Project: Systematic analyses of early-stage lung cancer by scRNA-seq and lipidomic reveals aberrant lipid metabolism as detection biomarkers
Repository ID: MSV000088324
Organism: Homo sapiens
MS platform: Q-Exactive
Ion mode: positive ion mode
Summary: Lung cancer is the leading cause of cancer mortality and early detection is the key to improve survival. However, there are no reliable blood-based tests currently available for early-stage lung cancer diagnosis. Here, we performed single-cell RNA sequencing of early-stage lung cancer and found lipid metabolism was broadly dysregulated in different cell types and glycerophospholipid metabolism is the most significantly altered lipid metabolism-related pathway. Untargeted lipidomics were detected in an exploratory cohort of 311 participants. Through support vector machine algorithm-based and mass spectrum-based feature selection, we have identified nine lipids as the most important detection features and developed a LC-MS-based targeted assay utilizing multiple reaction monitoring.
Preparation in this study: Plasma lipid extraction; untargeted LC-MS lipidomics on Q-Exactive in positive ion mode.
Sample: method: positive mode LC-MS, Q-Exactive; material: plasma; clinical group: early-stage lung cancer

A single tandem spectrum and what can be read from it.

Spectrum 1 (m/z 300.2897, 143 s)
88.0764:820[C4H10NO+] 106.0658:34 242.2480:999[C15H32NO+ (loss of C3H6O)] 243.2515:86 300.2901:305[precursor]
Result: Composition C18H38NO2+; not identified further. Confidence 0.97.
